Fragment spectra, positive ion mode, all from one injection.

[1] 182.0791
top: 91.0525 [C7H7+ benzyl/tropylium], 119.0471 [C8H7O+ (loss of CH5NO2)], 136.0736 [C8H10NO+ tyrosine immonium]
high: 123.0419 [C7H7O2+ (loss of C2H5NO)], 95.0474 [C6H7O+ (*c1ccc(O)cc1)], 107.0472 [C7H7O+ hydroxybenzyl]
mid: 118.0630 [C8H8N+ (loss of CH2O2 + H2O)], 147.0417 [C9H7O2+ (loss of H2O + NH3)], 77.0368 [C6H5+ phenyl], 92.0555
low: 109.0626, 120.0510, 137.0763, 103.0528, 124.0460, 165.0527
ID: C9H11NO3, seen as [M+H]+; assigned to Tyrosine, NC(Cc1ccc(O)cc1)C(=O)O. Class: Carboxylic acids and derivatives. (p = 0.91). Observed at 0.3 min.
Ranked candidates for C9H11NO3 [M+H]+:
  Tyrosine, NC(Cc1ccc(O)cc1)C(=O)O 0.91
  other 0.09

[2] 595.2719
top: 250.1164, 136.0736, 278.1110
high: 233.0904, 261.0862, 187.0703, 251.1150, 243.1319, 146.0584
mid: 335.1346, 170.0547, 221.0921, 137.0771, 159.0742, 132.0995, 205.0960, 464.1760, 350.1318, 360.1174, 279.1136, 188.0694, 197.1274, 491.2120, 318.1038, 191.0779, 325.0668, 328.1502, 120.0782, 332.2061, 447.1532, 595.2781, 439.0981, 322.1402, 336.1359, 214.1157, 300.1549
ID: No confident match or formula. Observed at 2.9 min.

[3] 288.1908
top: 129.0999 [C6H13N2O+ (loss of C7H13NO3)]
high: 86.0947 [C5H12N+], 72.0793 [C4H10N+], 143.1156 [C7H15N2O+ (loss of C6H11NO3)]
mid: 120.0794, 110.0681, 130.1031, 157.0953 [C7H13N2O2+ (loss of C6H13NO2)], 136.0721, 87.0980
low: 132.1007, 116.0704, 130.0838, 156.0756
ID: C13H26N3O4+; most likely C13H25N3O4 as [M+H]+. No structure assigned. Class: Carboxylic acids and derivatives. (p = 0.97). Observed at 2.3 min.
Ranked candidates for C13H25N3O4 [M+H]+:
  Gly-Val-Leu, CC(C)CC(NC(=O)C(NC(=O)CN)C(C)C)C(=O)O 0.32
  Gly-Val-Ile, CCC(C)C(NC(=O)C(NC(=O)CN)C(C)C)C(=O)O 0.07
  other 0.61

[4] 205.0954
top: 118.0631 [C8H8N+ (*c1c[nH]c2ccccc12)], 146.0580 [C9H8NO+ (loss of C2H5NO)]
high: 143.0708, 144.0784 [C10H10N+ (loss of CH3NO2)], 132.0787 [C9H10N+ (*Cc1c[nH]c2ccccc12)], 142.0631 [C10H8N+ (loss of CH5NO2)], 170.0581 [C11H8NO+ (loss of H2O + NH3)], 115.0523 [C9H7+ (loss of C2H6N2O2)]
mid: 130.0631 [C9H8N+ indolylmethyl (quinolinium)], 159.0896 [C10H11N2+ tryptophan immonium], 188.0684 [C11H10NO2+ (loss of NH3)], 117.0567, 91.0527 [C7H7+ (loss of C4H6N2O2)], 119.0665, 147.0610
low: 155.0583, 116.0549, 145.0815, 131.0683
ID: Neutral formula C11H12N2O2 ([M+H]+); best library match Tryptophan, SMILES C(=O)(O)C(N)Cc1c[nH]c2ccccc12. (Organoheterocyclic compounds > Indoles and derivatives). Observed at 0.9 min.

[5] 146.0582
top: 91.0524 [C7H7+ (loss of C2HNO)], 117.0555, 118.0631 [C8H8N+ (loss of CO)]
high: 143.0710, 144.0771, 115.0526
mid: 116.0557, 92.0557, 142.0614, 128.0473 [C9H6N+ (loss of H2O)], 90.0441, 89.0362 [C7H5+ (loss of C2H3NO)]
low: 103.0538, 127.0534, 65.0378, 104.0072, 146.0555, 77.0356
ID: The ion is C9H8NO+. Class: Indoles and derivatives. May be an in-source fragment. (p = 1.00) Possibly an in-source product of scan 4. Observed at 0.9 min.

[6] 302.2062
top: 86.0947 [C5H12N+], 143.1152 [C7H15N2O+ (loss of C7H13NO3)]
mid: 120.0780, 110.0686, 144.1189, 136.0743 [C8H10NO+ (loss of C6H18N2O3)], 132.1037, 147.1116 [C6H15N2O2+ (loss of C8H13NO2)], 91.0527 [C7H7+], 84.0795 [C5H10N+]
low: 119.0462, 171.1123, 195.0857, 87.0991, 206.0218, 215.1274, 130.0891, 159.0902, 215.0319, 141.0993, 175.1151, 176.0392, 209.0267
ID: C14H28N3O4+; most likely C14H27N3O4 as [M+H]+. No structure assigned. (p = 0.95). Observed at 3.0 min.
Ranked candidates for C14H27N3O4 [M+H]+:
  Gly-Ile-Ile, CCC(C)C(NC(=O)C(NC(=O)CN)C(C)CC)C(=O)O 0.17
  Gly-Leu-Ile, CCC(C)C(NC(=O)C(CC(C)C)NC(=O)CN)C(=O)O 0.05
  Gly-Ile-Leu, CCC(C)C(NC(=O)CN)C(=O)NC(CC(C)C)C(=O)O 0.04
  other 0.74

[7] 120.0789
top: 103.0523 [C8H7+ (loss of NH3)]
high: 77.0371 [C6H5+ (loss of C2H5N)], 91.0523 [C7H7+ (loss of CH3N)], 120.0785
mid: 105.0429, 118.0625, 102.0453, 104.0552, 78.0412, 95.0482
low: 92.0551, 65.0368, 81.0315, 93.0670, 93.0550
ID: The ion is C8H10N+. (p = 1.00). Observed at 0.5 min.

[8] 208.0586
top: 162.0530 [C9H8NO2+ (loss of CH2O2)]
high: 144.0426 [C9H6NO+ (loss of CH2O2 + H2O)]
mid: 134.0579 [C8H8NO+ (loss of C2H2O3)], 116.0473 [C8H6N+ (loss of C2H4O4)], 148.0368 [C8H6NO2+ (loss of C2H4O2)], 163.0559
low: 145.0454
ID: C10H10NO4+; most likely C10H9NO4 as [M+H]+. No structure assigned. (p = 1.00). Observed at 1.6 min.
Ranked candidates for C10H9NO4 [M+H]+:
  2-(7-hydroxy-2-oxo-1,3-dihydroindol-3-yl)acetic acid, O=C(O)CC1C(=O)Nc2c(O)cccc21 0.14
  2-(6-hydroxy-2-oxo-1,3-dihydroindol-3-yl)acetic acid, O=C(O)CC1C(=O)Nc2cc(O)ccc21 0.05
  2-(5-hydroxy-2-oxo-1,3-dihydroindol-3-yl)acetic acid, O=C(O)CC1C(=O)Nc2ccc(O)cc21 (in silico) 0.03
  other 0.78

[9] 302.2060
top: 143.1160 [C7H15N2O+ (loss of C7H13NO3)]
high: 72.0789 [C4H10N+]
mid: 86.0949 [C5H12N+], 244.1648, 171.1101 [C8H15N2O2+ (loss of C6H13NO2)], 130.0628 [C9H8N+ (loss of C5H20N2O4)], 159.0567, 110.0704 [C5H8N3+ (loss of C9H20O4)], 170.0573, 84.0797 [C5H10N+], 147.1129 [C6H15N2O2+ (loss of C8H13NO2)], 228.1186 [C11H18NO4+ (loss of C3H10N2)], 132.1004 [C6H14NO2+ (loss of C8H14N2O2)], 249.1235, 153.0624, 130.0848 [C6H12NO2+ (loss of C8H16N2O2)], 107.0464, 132.0795 [C9H10N+ (loss of C5H18N2O4)], 176.0383
ID: C14H28N3O4+; most likely C14H27N3O4 as [M+H]+. No structure assigned. (p = 0.94). Observed at 2.3 min.
Ranked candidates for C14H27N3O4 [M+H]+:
  Ala-Val-Ile, CCC(C)C(NC(=O)C(NC(=O)C(C)N)C(C)C)C(=O)O 0.17
  Ala-Val-Leu, CC(C)CC(NC(=O)C(NC(=O)C(C)N)C(C)C)C(=O)O 0.12
  other 0.71

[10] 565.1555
top: 409.0919 [C15H21O13+ (loss of C11H8O)], 379.0804 [C14H19O12+ (loss of C12H10O2)], 391.0797 [C15H19O12+ (loss of C11H10O2)], 511.1234 [C26H23O11+ (loss of 3 H2O)], 427.1002, 349.0692
high: 325.0697 [C18H13O6+], 481.1131 [C25H21O10+ (loss of CH8O4)], 295.0588 [C17H11O5+], 433.0930 [C17H21O13+ (loss of C9H8O)], 337.0696 [C19H13O6+], 410.0944, 392.0840, 529.1323 [C26H25O12+ (loss of 2 H2O)], 493.1115 [C26H21O10+ (loss of H8O4)], 512.1234, 428.1034, 499.1224 [C25H23O11+ (loss of CH6O3)], 380.0853, 307.0583 [C18H11O5+], 361.0707 [C14H17O11+], 403.0808, 475.1048 [C19H23O14+ (loss of C7H6)], 363.0856 [C14H19O11+], 355.0820 [C12H19O12+], 421.0930 [C16H21O13+ (loss of C10H8O)], 463.1019, 445.0911, 415.0810
mid: 457.1066, 547.1462, 482.1187, 434.0934, 350.0747, 338.0728, 351.0836 [C20H15O6+]
ID: Isoschaftoside, C26H28O14, [M+H]+, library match (level 2). SMILES O=c1cc(-c2ccc(O)cc2)oc2c(C3OC(CO)C(O)C(O)C3O)c(O)c(C3OCC(O)C(O)C3O)c(O)c12 Regioisomers cannot be ruled out by MS2. Class: Phenylpropanoids and polyketides / Flavonoids. Observed at 3.1 min.

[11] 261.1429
top: 86.0945 [C5H12N+ (loss of C6H9NO5)]
high: 84.0427 [C4H6NO+ (loss of C7H15NO4)], 130.0472 [C5H8NO3+ (loss of C6H13NO2)], 148.0585 [C5H10NO4+ (loss of C6H11NO)], 84.0776, 130.0854 [C6H12NO2+ (loss of C5H9NO3)], 110.0690
mid: 229.0490, 129.1013 [C6H13N2O+ (loss of C5H8O4)], 132.0995 [C6H14NO2+ (loss of C5H7NO3)], 70.0635 [C4H8N+ (loss of C7H13NO5)], 200.1276 [C10H18NO3+ (loss of CH3NO2)], 259.0968, 102.0531 [C4H8NO2+ (loss of C7H13NO3)], 120.0776, 95.0596 [C5H7N2+ (loss of C6H14O5)], 227.0691, 72.0806 [C4H10N+ (loss of C7H11NO5)], 147.1114 [C6H15N2O2+ (loss of C5H6O3)], 201.0527, 131.0526, 175.1152, 85.0275 [C4H5O2+ (loss of C7H16N2O3)], 87.0977, 204.1314, 136.0757 [C8H10NO+ (loss of C3H11NO4)]
low: 144.0602, 69.0679, 217.0471, 88.0373, 132.0544, 189.0510, 116.0677, 131.0856, 205.0523, 217.0835
ID: C11H21N2O5+; most likely C11H20N2O5 as [M+H]+. No structure assigned. (p = 0.95). Observed at 0.4 min.

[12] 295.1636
top: 136.0736 [C8H10NO+ (loss of C7H13NO3)]
high: 91.0527 [C7H7+], 119.0472 [C8H7O+ (loss of C7H16N2O3)]
mid: 137.0767
low: 86.0946
ID: H-Tyr-Leu-OH, CC(C)CC(NC(=O)C(N)Cc1ccc(O)cc1)C(=O)O or a close isomer (C15H22N2O4, [M+H]+). (p = 0.95). Observed at 1.9 min.
Ranked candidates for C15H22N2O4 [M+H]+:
  H-Tyr-Leu-OH, CC(C)CC(NC(=O)C(N)Cc1ccc(O)cc1)C(=O)O 0.41
  H-Tyr-Ile-OH, CCC(C)C(NC(=O)C(N)Cc1ccc(O)cc1)C(=O)O 0.09
  other 0.50

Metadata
Sample origin: Mus musculus
MS platform: maXis
This injection: health: unhealthy (Salmonella infected); treatment: Salmonella infection; extract: 50% methanol; sex: male; time: day 15; material: feces; method: C18 reverse phase, positive ESI, Bruker maXis Impact
Dataset: SEED - Mouse Fecal Samples
